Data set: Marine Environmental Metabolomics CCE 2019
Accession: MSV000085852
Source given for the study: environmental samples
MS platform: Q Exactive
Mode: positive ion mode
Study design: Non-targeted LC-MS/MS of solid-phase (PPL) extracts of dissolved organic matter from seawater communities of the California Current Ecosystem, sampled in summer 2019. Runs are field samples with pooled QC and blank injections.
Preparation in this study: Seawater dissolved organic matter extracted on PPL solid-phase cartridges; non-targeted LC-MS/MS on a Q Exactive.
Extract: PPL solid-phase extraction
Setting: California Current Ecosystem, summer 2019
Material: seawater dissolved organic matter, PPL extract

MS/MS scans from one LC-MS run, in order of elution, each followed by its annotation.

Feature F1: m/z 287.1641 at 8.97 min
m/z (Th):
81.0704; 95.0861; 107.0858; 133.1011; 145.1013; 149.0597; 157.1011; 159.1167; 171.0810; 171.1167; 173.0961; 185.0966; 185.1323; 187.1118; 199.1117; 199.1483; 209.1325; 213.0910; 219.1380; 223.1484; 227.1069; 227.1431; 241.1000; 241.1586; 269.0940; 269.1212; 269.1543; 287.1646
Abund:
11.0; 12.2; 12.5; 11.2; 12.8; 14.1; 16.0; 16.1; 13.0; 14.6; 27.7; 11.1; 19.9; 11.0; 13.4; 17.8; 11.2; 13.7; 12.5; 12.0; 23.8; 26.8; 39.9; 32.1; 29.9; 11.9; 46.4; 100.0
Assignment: Composition C18H23O3+; not identified further.
Assigned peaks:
  81.0704 = C6H9+
  95.0861 = C7H11+
  107.0858 = C8H11+
  133.1011 = C10H13+
  149.0597 = C9H9O2+
  157.1011 = C12H13+
  159.1167 = C12H15+
  171.0810 = C12H11O+
  171.1167 = C13H15+
  173.0961 = C12H13O+
  185.0966 = C13H13O+
  185.1323 = C14H17+
  187.1118 = C13H15O+
  199.1117 = C14H15O+ (loss of C4H8O2)
  199.1483 = C15H19+ (loss of C3H4O3)
  209.1325 = C16H17+ (loss of C2H6O3)
  213.0910 = C14H13O2+ (loss of C4H10O)
  219.1380 = C14H19O2+ (loss of C4H4O)
  223.1484 = C17H19+ (loss of CH2O2 + H2O)
  227.1069 = C15H15O2+ (loss of C3H8O)
  227.1431 = C16H19O+ (loss of C2H4O2)
  241.1586 = C17H21O+ (loss of CH2O2)
  269.1543 = C18H21O2+ (loss of H2O)
  287.1646 = precursor

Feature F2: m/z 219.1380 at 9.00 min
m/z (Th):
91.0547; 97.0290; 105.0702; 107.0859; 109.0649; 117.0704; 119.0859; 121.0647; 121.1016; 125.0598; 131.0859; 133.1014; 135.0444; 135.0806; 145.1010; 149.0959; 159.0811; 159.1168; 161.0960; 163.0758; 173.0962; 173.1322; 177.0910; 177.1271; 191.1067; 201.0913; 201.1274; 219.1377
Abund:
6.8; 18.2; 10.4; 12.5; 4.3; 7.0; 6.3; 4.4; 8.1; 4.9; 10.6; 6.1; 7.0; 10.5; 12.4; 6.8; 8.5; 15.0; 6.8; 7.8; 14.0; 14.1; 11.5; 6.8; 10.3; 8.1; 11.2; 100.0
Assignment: Composition C14H19O2+; not identified further.
Assigned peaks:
  91.0547 = C7H7+
  97.0290 = C5H5O2+
  105.0702 = C8H9+
  107.0859 = C8H11+
  109.0649 = C7H9O+
  117.0704 = C9H9+
  119.0859 = C9H11+
  121.0647 = C8H9O+ (loss of C6H10O)
  121.1016 = C9H13+ (loss of C5H6O2)
  125.0598 = C7H9O2+ (loss of C7H10)
  131.0859 = C10H11+ (loss of C4H8O2)
  133.1014 = C10H13+ (loss of C4H6O2)
  135.0444 = C8H7O2+ (loss of C6H12)
  135.0806 = C9H11O+ (loss of C5H8O)
  149.0959 = C10H13O+ (loss of C4H6O)
  159.0811 = C11H11O+ (loss of C3H8O)
  159.1168 = C12H15+ (loss of C2H4O2)
  161.0960 = C11H13O+ (loss of C3H6O)
  163.0758 = C10H11O2+ (loss of C4H8)
  173.0962 = C12H13O+ (loss of C2H6O)
  173.1322 = C13H17+ (loss of CH2O2)
  177.0910 = C11H13O2+ (loss of C3H6)
  177.1271 = C12H17O+ (loss of C2H2O)
  191.1067 = C12H15O2+ (loss of C2H4)
  201.1274 = C14H17O+ (loss of H2O)
  219.1377 = precursor

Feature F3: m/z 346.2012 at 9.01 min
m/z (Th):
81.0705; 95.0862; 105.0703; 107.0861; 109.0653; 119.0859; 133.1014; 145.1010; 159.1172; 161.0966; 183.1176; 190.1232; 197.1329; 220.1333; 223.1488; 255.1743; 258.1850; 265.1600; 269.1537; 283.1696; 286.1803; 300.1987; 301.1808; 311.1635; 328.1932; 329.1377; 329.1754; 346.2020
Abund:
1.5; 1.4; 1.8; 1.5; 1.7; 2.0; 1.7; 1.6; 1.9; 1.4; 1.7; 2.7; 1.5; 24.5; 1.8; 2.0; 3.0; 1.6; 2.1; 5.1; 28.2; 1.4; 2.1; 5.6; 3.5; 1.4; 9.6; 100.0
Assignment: Composition C20H28NO4+; not identified further.
Assigned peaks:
  81.0705 = C6H9+
  95.0862 = C7H11+
  105.0703 = C8H9+
  107.0861 = C8H11+
  109.0653 = C7H9O+
  119.0859 = C9H11+
  133.1014 = C10H13+
  159.1172 = C12H15+
  161.0966 = C11H13O+
  183.1176 = C14H15+
  190.1232 = C12H16NO+
  197.1329 = C15H17+
  220.1333 = C13H18NO2+
  223.1488 = C17H19+
  255.1743 = C18H23O+ (loss of C2H5NO3)
  265.1600 = C19H21O+ (loss of CH7NO3)
  269.1537 = C18H21O2+ (loss of C2H7NO2)
  283.1696 = C19H23O2+ (loss of CH5NO2)
  286.1803 = C18H24NO2+ (loss of C2H4O2)
  301.1808 = C19H25O3+ (loss of CH3NO)
  329.1754 = C20H25O4+ (loss of NH3)
  346.2020 = precursor

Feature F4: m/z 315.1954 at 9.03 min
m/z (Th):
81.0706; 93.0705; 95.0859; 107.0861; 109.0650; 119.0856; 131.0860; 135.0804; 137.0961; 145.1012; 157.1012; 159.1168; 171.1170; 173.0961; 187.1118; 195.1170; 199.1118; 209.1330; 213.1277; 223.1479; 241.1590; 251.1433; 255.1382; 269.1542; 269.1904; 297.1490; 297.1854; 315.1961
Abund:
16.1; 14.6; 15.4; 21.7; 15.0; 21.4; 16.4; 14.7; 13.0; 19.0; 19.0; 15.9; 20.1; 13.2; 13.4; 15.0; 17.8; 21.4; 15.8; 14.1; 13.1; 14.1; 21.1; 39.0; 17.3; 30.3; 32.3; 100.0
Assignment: Composition C20H27O3+; not identified further.
Assigned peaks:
  81.0706 = C6H9+
  93.0705 = C7H9+
  95.0859 = C7H11+
  107.0861 = C8H11+
  109.0650 = C7H9O+
  119.0856 = C9H11+
  131.0860 = C10H11+
  135.0804 = C9H11O+
  137.0961 = C9H13O+
  157.1012 = C12H13+
  159.1168 = C12H15+
  171.1170 = C13H15+
  173.0961 = C12H13O+
  187.1118 = C13H15O+
  195.1170 = C15H15+
  199.1118 = C14H15O+
  209.1330 = C16H17+
  213.1277 = C15H17O+
  223.1479 = C17H19+ (loss of C3H8O3)
  241.1590 = C17H21O+ (loss of C3H6O2)
  251.1433 = C18H19O+ (loss of C2H8O2)
  255.1382 = C17H19O2+ (loss of C3H8O)
  269.1542 = C18H21O2+ (loss of C2H6O)
  269.1904 = C19H25O+ (loss of CH2O2)
  297.1854 = C20H25O2+ (loss of H2O)
  315.1961 = precursor

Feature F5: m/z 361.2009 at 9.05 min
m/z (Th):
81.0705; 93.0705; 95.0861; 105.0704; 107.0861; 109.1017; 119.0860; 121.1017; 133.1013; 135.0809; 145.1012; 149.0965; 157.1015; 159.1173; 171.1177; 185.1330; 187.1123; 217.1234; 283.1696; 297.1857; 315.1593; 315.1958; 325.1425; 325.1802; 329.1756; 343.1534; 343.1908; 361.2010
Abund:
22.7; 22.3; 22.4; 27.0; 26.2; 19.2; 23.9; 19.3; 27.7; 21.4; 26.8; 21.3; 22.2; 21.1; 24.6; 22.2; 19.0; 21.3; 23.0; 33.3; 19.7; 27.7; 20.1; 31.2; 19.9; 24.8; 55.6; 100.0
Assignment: Composition C21H29O5+; not identified further.
Assigned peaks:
  81.0705 = C6H9+
  93.0705 = C7H9+
  95.0861 = C7H11+
  105.0704 = C8H9+
  107.0861 = C8H11+
  109.1017 = C8H13+
  119.0860 = C9H11+
  121.1017 = C9H13+
  133.1013 = C10H13+
  135.0809 = C9H11O+
  149.0965 = C10H13O+
  157.1015 = C12H13+
  159.1173 = C12H15+
  171.1177 = C13H15+
  185.1330 = C14H17+
  187.1123 = C13H15O+
  217.1234 = C14H17O2+
  283.1696 = C19H23O2+ (loss of C2H6O3)
  297.1857 = C20H25O2+ (loss of CH2O2 + H2O)
  315.1593 = C19H23O4+ (loss of C2H6O)
  315.1958 = C20H27O3+ (loss of CH2O2)
  325.1802 = C21H25O3+ (loss of 2 H2O)
  329.1756 = C20H25O4+ (loss of CH4O)
  343.1908 = C21H27O4+ (loss of H2O)
  361.2010 = precursor
